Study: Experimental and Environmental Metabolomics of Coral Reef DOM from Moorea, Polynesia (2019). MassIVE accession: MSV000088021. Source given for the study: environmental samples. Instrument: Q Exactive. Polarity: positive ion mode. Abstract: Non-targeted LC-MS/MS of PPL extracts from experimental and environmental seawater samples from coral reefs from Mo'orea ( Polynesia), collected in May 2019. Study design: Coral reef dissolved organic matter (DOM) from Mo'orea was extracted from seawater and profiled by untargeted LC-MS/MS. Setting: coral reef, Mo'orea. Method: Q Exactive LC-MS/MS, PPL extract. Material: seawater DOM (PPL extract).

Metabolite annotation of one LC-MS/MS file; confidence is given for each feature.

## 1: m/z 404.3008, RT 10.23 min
79.0545 141 C6H7+
81.0701 412 C6H9+
83.0492 260 C5H7O+
83.0857 146 C6H11+
91.0543 348 C7H7+
93.0699 999 C7H9+
95.0491 245 C6H7O+
95.0856 379 C7H11+
97.0649 143 C6H9O+
105.0699 289 C8H9+
107.0855 284 C8H11+
109.0649 213 C7H9O+
109.1013 253 C8H13+
111.0807 193 C7H11O+
119.0853 316 C9H11+
121.1012 261 C9H13+
123.0804 206 C8H11O+
123.1169 220 C9H15+
125.0962 146 C8H13O+
133.1014 256 C10H13+
135.1169 143 C10H15+
137.0961 149 C9H13O+
145.1009 179 C11H13+
157.1013 161 C12H13+
159.1172 186 C12H15+
341.2111 174
344.3299 188
369.2428 148
Tentative composition C21H42NO6+. Confidence 0.76.

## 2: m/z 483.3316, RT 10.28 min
79.0545 208 C6H7+
81.0701 309 C6H9+
83.0493 434 C5H7O+
93.0700 302 C7H9+
95.0856 424 C7H11+
97.0650 184 C6H9O+
105.0700 191 C8H9+
107.0856 291 C8H11+
109.1012 253 C8H13+
119.0856 255 C9H11+
121.1012 350 C9H13+
125.0598 999 C7H9O2+
133.1013 314 C10H13+
135.1169 518 C10H15+
143.0704 505 C7H11O3+
145.1012 243 C11H13+
147.1169 254 C11H15+
159.1170 236 C12H15+
161.1327 202 C12H17+
173.1326 270 C13H17+
175.1482 260 C13H19+
181.1223 182 C11H17O2+
189.1639 195 C14H21+
199.1482 199 C15H19+
411.2896 238 C27H39O3+
429.3001 279 C27H41O4+
447.3107 413 C27H43O5+
465.3217 678 C27H45O6+
Ion formula C27H47O7+; adduct and structure open. Confidence 0.99.

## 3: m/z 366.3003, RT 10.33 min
81.0701 113 C6H9+
93.0699 134 C7H9+
95.0856 129 C7H11+
105.0697 67 C8H9+
107.0856 207 C8H11+
109.1013 305 C8H13+
119.0856 83 C9H11+
121.1013 149 C9H13+
123.1169 343 C9H15+
133.1013 96 C10H13+
135.1168 105 C10H15+
145.1017 65 C11H13+
147.1168 81 C11H15+
149.1327 742 C11H17+
159.1171 75 C12H15+
161.1326 91 C12H17+
221.1535 141 C14H21O2+
247.1695 65
253.1785 93
257.2274 78 C19H29+
285.2207 227 C20H29O+
289.1814 65
303.2321 999 C20H31O2+
317.2135 82
321.2432 411 C20H33O3+
331.2277 80
331.2650 83
349.2731 244 C22H37O3+
Ion formula C22H40NO3+; adduct and structure open. Class: Prenol lipids. Confidence 1.00.

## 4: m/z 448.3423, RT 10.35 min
79.0544 16
81.0701 18
83.0857 11
93.0699 13
95.0855 21
105.0702 15
107.0856 48 C8H11+
109.1013 14
112.1122 999 C7H14N+
119.0856 12
121.1012 14
131.0857 14
133.1012 11
142.1227 19
145.1014 12
147.1166 10
162.1278 12
164.1434 35
173.1325 16
191.1428 24
248.2015 16
266.2114 27
284.2220 15
394.3126 11
412.3217 115 C27H42NO2+
430.3322 497 C27H44NO3+
448.3424 911 C27H46NO4+ (precursor)
Ion formula C27H46NO4+; adduct and structure open. Class: Steroids and steroid derivatives. Confidence 1.00.

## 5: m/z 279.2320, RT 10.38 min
79.0545 217 C6H7+
81.0701 999 C6H9+
82.0734 334
93.0700 408 C7H9+
95.0856 983 C7H11+
96.0889 411
107.0856 456 C8H11+
109.1012 550 C8H13+
110.1047 257
119.0856 224 C9H11+
121.1013 466 C9H13+
122.1046 210
123.1169 330 C9H15+
131.0856 209 C10H11+
133.1013 218 C10H13+
135.1169 402 C10H15+
136.1204 209
145.1012 270 C11H13+
147.1170 207 C11H15+
149.1327 228 C11H17+
159.1170 245
164.1517 204
173.1326 222
219.1744 228 C15H23O+
244.2143 557
247.1695 359
261.2216 230 C18H29O+
262.2249 799
Ion formula C18H31O2+; adduct and structure open. Confidence 1.00.

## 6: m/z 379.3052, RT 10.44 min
83.0857 22 C6H11+
85.1013 196 C6H13+
87.0442 18
89.0598 999 C4H9O2+
99.1168 12 C7H15+
107.0702 10
117.0911 13 C6H13O2+
133.0860 478 C6H13O3+
141.1638 13 C10H21+
151.0967 36 C6H15O4+
177.1122 68 C8H17O4+
195.1227 29 C8H19O5+
229.2167 13
239.1491 134 C10H23O6+
379.3073 20 C20H43O6+ (precursor)
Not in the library, but it fragments like Laureth-5 (CCCCCCCCCCCCOCCOCCOCCOCCOCCO) offset by -28.0313 = -C2H4. (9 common, 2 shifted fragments) So [M+H]+ of C20H42O6. Suggests C2H4 fewer (chain two carbons shorter). The link is tentative.

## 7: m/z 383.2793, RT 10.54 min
81.0701 64 C6H9+
89.0598 588
91.0543 36
93.0700 161 C7H9+
95.0492 50 C6H7O+
95.0856 59 C7H11+
105.0701 31
107.0856 41 C8H11+
109.1013 56 C8H13+
119.0856 44 C9H11+
121.0649 999 C8H9O+
121.1011 37
133.0860 312
135.1169 33
139.0156 99
147.0805 88 C10H11O+
165.0911 587 C10H13O2+
177.1125 70
183.1016 42 C10H15O3+
197.0575 59
209.1172 135 C12H17O3+
227.1267 40
233.1901 87 C16H25O+
271.1542 791 C14H23O5+
277.2171 59 C18H29O2+
350.2229 32
365.2514 42
365.2828 36
Ion formula C22H39O5+; adduct and structure open. Class: Benzene and substituted derivatives. May be an in-source fragment. Confidence 1.00.

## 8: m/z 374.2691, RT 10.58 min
79.0545 94 C6H7+
81.0701 126 C6H9+
86.0965 476 C5H12N+
91.0542 115 C7H7+
93.0700 171 C7H9+
95.0492 152 C6H7O+
95.0856 161 C7H11+
105.0699 252 C8H9+
107.0856 210 C8H11+
109.1012 132 C8H13+
119.0856 221 C9H11+
121.1012 158 C9H13+
123.1168 79 C9H15+
125.0836 171
126.0914 256 C7H12NO+
131.0856 129 C10H11+
132.1019 69 C6H14NO2+
133.1012 158 C10H13+
135.1168 108 C10H15+
145.1013 250 C11H13+
147.1169 157 C11H15+
159.1170 192 C12H15+
173.1326 110 C13H17+
187.1481 81 C14H19+
215.1795 61 C16H23+
226.1439 999 C12H20NO3+
243.1744 81 C17H23O+
374.2693 701 C23H36NO3+ (precursor)
Likely formula C23H35NO3 ([M+H]+, ion C23H36NO3+). Confidence 0.86.

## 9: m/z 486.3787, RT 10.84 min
81.0701 146 C6H9+
87.0442 319 C4H7O2+
89.0599 706
93.0700 230 C7H9+
95.0493 161 C6H7O+
95.0859 235 C7H11+
105.0700 124 C8H9+
107.0854 185 C8H11+
109.1013 286 C8H13+
119.0857 163 C9H11+
121.0649 960 C8H9O+
123.0806 124 C8H11O+
123.1169 188 C9H15+
133.0861 665
133.1015 145 C10H13+
135.0804 153 C9H11O+
147.0805 198 C10H11O+
155.0704 180 C8H11O3+
163.1119 163 C11H15O+
165.0911 781 C10H13O2+
177.1126 144
209.1168 215 C12H17O3+
271.1540 943 C14H23O5+
315.1808 999 C16H27O6+
405.2813 126
423.2897 249
441.3269 463
486.3801 656 C27H52NO6+ (precursor)
Likely formula C27H48O6 ([M+NH4]+, ion C27H52NO6+). Confidence 0.91.

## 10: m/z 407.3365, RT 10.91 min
81.0702 52 C6H9+
83.0857 80 C6H11+
85.1014 606 C6H13+
87.0443 94 C4H7O2+
87.0806 64 C5H11O+
89.0598 999
95.0855 52 C7H11+
97.1010 38
99.1170 57 C7H15+
103.0754 89 C5H11O2+
107.0856 37
109.1014 48 C8H13+
123.1170 29
129.0183 134
130.0216 50
131.1069 84 C7H15O2+
133.0860 148
141.1637 43 C10H21+
147.1016 29
185.0813 73
185.1906 31
186.0847 59
229.2162 62 C14H29O2+
239.1491 64 C10H23O6+
243.2327 39
260.1572 31
287.2577 43 C17H35O3+
389.2901 123
Likely formula C22H46O6 ([M+H]+, ion C22H47O6+). Class: Organooxygen compounds. Confidence 0.96.

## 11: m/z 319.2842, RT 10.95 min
83.0857 58 C6H11+
85.1013 999 C6H13+
87.0806 226 C5H11O+
89.0597 10
97.1013 25
99.1169 65 C7H15+
103.0754 290 C5H11O2+
141.1638 56 C10H21+
185.1902 42 C12H25O+
203.0891 14
243.2322 60 C15H31O2+
Ion formula C18H39O4+; adduct and structure open. Class: Organooxygen compounds. Confidence 1.00.

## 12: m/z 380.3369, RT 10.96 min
83.0857 50 C6H11+
85.1013 999 C6H13+
87.0442 31
87.0806 28
89.0598 583
97.1012 20
99.1168 67 C7H15+
101.0962 14
103.0754 56 C5H11O2+
107.0703 56 C4H11O3+
117.0910 85 C6H13O2+
131.1067 43 C7H15O2+
133.0859 93
141.1638 59 C10H21+
147.1016 78 C7H15O3+
151.0965 19
165.1122 40
177.1126 18
185.1902 11
195.1227 190 C8H19O5+
199.2057 79 C13H27O+
205.1434 26
223.1541 13
229.2165 39
243.2319 57
257.2476 107
287.2582 27
363.3106 220 C20H43O5+
Likely formula C20H42O5 ([M+NH4]+, ion C20H46NO5+). Class: Organooxygen compounds. Confidence 0.97.

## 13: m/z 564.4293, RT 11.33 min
83.0858 18
85.1013 54 C6H13+
97.1013 45 C7H13+
102.9849 261 C3H3O2S+
111.1169 42 C8H15+
120.9955 999 C3H5O3S+
167.1798 11
193.0166 145 C6H9O5S+
211.0273 75 C6H11O6S+
289.1834 48 C15H29O3S+
379.2145 17
Ion formula C30H62NO6S+; adduct and structure open. Confidence 0.92.

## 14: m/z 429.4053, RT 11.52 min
81.0704 107 C6H9+
83.0859 88 C6H11+
93.0701 35
95.0859 103 C7H11+
97.0649 31
97.1018 113 C7H13+
100.0761 40
107.0856 41 C8H11+
109.1015 76 C8H13+
111.1169 47 C8H15+
119.0859 37
121.1019 76 C9H13+
123.1168 39
125.0977 27
133.1014 39
135.1173 75 C10H15+
149.1334 75 C11H17+
158.0110 28
163.1487 38
219.2121 27
221.8344 26
303.3061 88
321.3170 126
338.3418 999 C22H44NO+
411.3263 40
Ion formula C25H53N2O3+; adduct and structure open. Confidence 0.97.

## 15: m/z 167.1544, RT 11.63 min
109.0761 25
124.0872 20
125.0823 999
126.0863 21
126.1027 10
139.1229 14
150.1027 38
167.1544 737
Unknown.

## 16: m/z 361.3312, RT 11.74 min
83.0858 58 C6H11+
85.1013 999 C6H13+
86.0162 34
89.0598 289
95.0853 40 C7H11+
97.1010 57 C7H13+
105.0698 40
111.0074 71
117.0911 136 C6H13O2+
129.0182 952
133.1011 62 C10H13+
151.0965 98 C6H15O4+
157.0137 66
185.0811 354
195.1759 40
227.2364 46 C15H31O+
259.1533 40
346.0531 44
Likely formula C21H44O4 ([M+H]+, ion C21H45O4+). Confidence 0.97.
Structure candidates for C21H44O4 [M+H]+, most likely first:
- 2-[2-(2-pentadecoxyethoxy)ethoxy]ethanol, CCCCCCCCCCCCCCCOCCOCCOCCO 18%
- 2-[2-[2-(3,7,11-trimethyldodecoxy)ethoxy]ethoxy]ethanol, CC(C)CCCC(C)CCCC(C)CCOCCOCCOCCO 4%
- something else 78%

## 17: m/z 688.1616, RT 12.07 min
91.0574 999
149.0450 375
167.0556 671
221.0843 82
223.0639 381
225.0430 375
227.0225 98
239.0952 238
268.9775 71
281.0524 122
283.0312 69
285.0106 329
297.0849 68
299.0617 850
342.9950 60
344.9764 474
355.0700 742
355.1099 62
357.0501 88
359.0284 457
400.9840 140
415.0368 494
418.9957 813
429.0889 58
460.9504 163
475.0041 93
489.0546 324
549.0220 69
No confident match or formula.

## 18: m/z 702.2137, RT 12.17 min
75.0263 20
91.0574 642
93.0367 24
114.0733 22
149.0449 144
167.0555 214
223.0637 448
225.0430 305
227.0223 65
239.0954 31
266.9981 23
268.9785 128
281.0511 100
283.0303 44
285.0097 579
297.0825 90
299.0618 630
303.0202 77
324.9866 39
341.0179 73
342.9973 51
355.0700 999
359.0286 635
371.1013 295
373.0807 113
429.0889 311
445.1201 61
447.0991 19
Unassigned.

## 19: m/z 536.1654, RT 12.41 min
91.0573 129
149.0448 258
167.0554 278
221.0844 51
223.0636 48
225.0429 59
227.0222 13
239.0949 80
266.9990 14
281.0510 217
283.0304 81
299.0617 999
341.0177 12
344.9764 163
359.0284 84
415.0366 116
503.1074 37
Not annotated.

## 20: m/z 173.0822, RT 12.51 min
78.0343 17
80.0496 14
81.0447 15
83.9932 12
86.0965 14
91.0291 577 C5H3N2+
93.0448 14
100.1122 70
105.0448 117 C6H5N2+
107.0600 18
108.0558 28
112.0871 39
119.0605 20
120.0561 16
121.0637 65
121.0761 13
122.0715 40
125.0711 27
128.1438 20
131.0860 14
132.0557 797 C7H6N3+
133.0633 86 C7H7N3+•
145.1008 14
146.0714 188 C8H8N3+
149.9401 18
150.0663 234
158.0599 19
173.0824 999 C9H9N4+ (precursor)
Ion formula C9H9N4+; adduct and structure open. Confidence 0.93.
